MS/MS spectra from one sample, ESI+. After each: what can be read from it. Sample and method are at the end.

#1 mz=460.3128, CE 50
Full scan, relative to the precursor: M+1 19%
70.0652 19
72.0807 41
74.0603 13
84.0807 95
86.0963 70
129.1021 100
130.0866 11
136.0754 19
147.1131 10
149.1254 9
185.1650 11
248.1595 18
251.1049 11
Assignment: The ion is C21H42N5O6+. Class: Polypeptides. Estimated probability 1.00. Retention 587 s.
Peak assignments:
  251.1049 = C15H13N3O+•
  248.1595 = C10H22N3O4+
  185.1650 = C10H21N2O+
  147.1131 = C6H15N2O2+
  136.0754 = C8H10NO+
  130.0866 = C6H12NO2+
  129.1021 = C6H13N2O+
  86.0963 = C5H12N+
  84.0807 = C5H10N+
  74.0603 = C3H8NO+
  72.0807 = C4H10N+
  70.0652 = C4H8N+

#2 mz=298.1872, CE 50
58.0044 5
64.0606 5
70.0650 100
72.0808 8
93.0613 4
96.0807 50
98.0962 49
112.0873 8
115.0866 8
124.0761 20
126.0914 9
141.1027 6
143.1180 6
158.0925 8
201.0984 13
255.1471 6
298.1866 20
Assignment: The ion is C13H24N5O3+. Class: Carboxylic acids and derivatives. Estimated probability 0.97. Retention 587 s.
Peak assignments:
  298.1866 = C13H24N5O3+ (precursor)
  201.0984 = C7H13N4O3+ loss of C6H11N
  158.0925 = C6H12N3O2+
  143.1180 = C7H15N2O+
  141.1027 = C7H13N2O+
  126.0914 = C7H12NO+
  124.0761 = C7H10NO+
  115.0866 = C5H11N2O+
  112.0873 = C5H10N3+
  98.0962 = C6H12N+
  96.0807 = C6H10N+
  72.0808 = C4H10N+
  70.0650 = C4H8N+

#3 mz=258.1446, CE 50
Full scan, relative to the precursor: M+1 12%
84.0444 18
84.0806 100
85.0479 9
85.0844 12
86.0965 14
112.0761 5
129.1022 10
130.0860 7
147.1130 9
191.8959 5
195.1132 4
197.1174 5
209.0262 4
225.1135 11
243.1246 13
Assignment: Best ion formula, uncertain: C11H20N3O4+. Class: Carboxylic acids and derivatives. Estimated probability 0.79. Retention 587 s.
Peak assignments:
  195.1132 = C10H15N2O2+ loss of CH5NO2
  147.1130 = C6H15N2O2+
  130.0860 = C6H12NO2+
  129.1022 = C6H13N2O+
  112.0761 = C6H10NO+
  86.0965 = C5H12N+
  84.0806 = C5H10N+
  84.0444 = C4H6NO+

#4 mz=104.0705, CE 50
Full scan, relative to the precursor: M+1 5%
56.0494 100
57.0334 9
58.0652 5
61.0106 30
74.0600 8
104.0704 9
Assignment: The ion is C4H10NO2+. Estimated probability 1.00. Retention 588 s.
Peak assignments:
  104.0704 = C4H10NO2+ (precursor)
  74.0600 = C3H8NO+ loss of CH2O
  58.0652 = C3H8N+ loss of CH2O2
  57.0334 = C3H5O+ loss of CH5NO
  56.0494 = C3H6N+ loss of CH4O2

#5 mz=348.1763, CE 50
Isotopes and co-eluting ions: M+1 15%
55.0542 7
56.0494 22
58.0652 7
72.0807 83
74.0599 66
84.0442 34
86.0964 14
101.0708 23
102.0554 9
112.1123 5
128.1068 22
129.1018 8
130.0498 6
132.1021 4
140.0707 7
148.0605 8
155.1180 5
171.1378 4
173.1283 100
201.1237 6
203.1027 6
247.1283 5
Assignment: Likely formula C14H25N3O7 ([M+H]+, ion C14H26N3O7+). Estimated probability 1.00. Retention 588 s.
Peak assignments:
  247.1283 = C10H19N2O5+
  203.1027 = C8H15N2O4+
  201.1237 = C9H17N2O3+
  173.1283 = C8H17N2O2+
  155.1180 = C8H15N2O+
  148.0605 = C5H10NO4+
  140.0707 = C7H10NO2+
  132.1021 = C6H14NO2+
  130.0498 = C5H8NO3+
  129.1018 = C6H13N2O+
  128.1068 = C7H14NO+
  112.1123 = C7H14N+
  102.0554 = C4H8NO2+
  101.0708 = C4H9N2O+
  86.0964 = C5H12N+
  84.0442 = C4H6NO+
  74.0599 = C3H8NO+
  72.0807 = C4H10N+
  58.0652 = C3H8N+
  56.0494 = C3H6N+
  55.0542 = C4H7+
Candidates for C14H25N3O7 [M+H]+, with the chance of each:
  43% Thr-Val-Glu, CC(C)C(NC(=O)C(N)C(C)O)C(=O)NC(CCC(=O)O)C(=O)O
  57% other

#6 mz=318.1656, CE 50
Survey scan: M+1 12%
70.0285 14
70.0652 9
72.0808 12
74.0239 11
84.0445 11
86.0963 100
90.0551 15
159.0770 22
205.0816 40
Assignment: Likely formula C13H23N3O6 ([M+H]+, ion C13H24N3O6+). Estimated probability 1.00. Retention 588 s.
Peak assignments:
  205.0816 = C7H13N2O5+
  159.0770 = C6H11N2O3+
  90.0551 = C3H8NO2+
  86.0963 = C5H12N+
  84.0445 = C4H6NO+
  74.0239 = C2H4NO2+
  72.0808 = C4H10N+
  70.0652 = C4H8N+
  70.0285 = C3H4NO+
Candidates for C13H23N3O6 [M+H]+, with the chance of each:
  15% Leu-Asp-Ala, CC(C)CC(N)C(=O)NC(CC(=O)O)C(=O)NC(C)C(=O)O
  8% Ile-Asp-Ala, CCC(C)C(N)C(=O)NC(CC(=O)O)C(=O)NC(C)C(=O)O
  77% other

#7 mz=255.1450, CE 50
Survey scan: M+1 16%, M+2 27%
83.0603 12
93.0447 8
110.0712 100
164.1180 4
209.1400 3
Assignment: [M+H]+ of C11H18N4O3. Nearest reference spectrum histidyl-dl-valine, CC(C)C(NC(=O)C(N)Cc1cnc[nH]1)C(=O)O; the fit is partial, so an isomer is as likely. Belongs to Carboxylic acids and derivatives. Retention 588 s.
Peak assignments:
  209.1400 = C10H17N4O+ loss of CH2O2
  164.1180 = C9H14N3+ loss of C2H5NO3
  110.0712 = C5H8N3+
  93.0447 = C5H5N2+
  83.0603 = C4H7N2+

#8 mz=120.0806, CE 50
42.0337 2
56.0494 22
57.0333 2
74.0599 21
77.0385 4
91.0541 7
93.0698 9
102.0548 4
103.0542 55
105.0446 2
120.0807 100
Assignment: The ion is C8H10N+. Estimated probability 1.00. Retention 588 s.
Peak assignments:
  120.0807 = C8H10N+ (precursor)
  103.0542 = C8H7+ loss of NH3
  93.0698 = C7H9+ loss of HCN
  91.0541 = C7H7+ loss of CH3N
  77.0385 = C6H5+ loss of C2H5N
  56.0494 = C3H6N+ loss of C5H4

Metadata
Mass spectrometer: Thermo Orbitrap Exploris 240
Sample: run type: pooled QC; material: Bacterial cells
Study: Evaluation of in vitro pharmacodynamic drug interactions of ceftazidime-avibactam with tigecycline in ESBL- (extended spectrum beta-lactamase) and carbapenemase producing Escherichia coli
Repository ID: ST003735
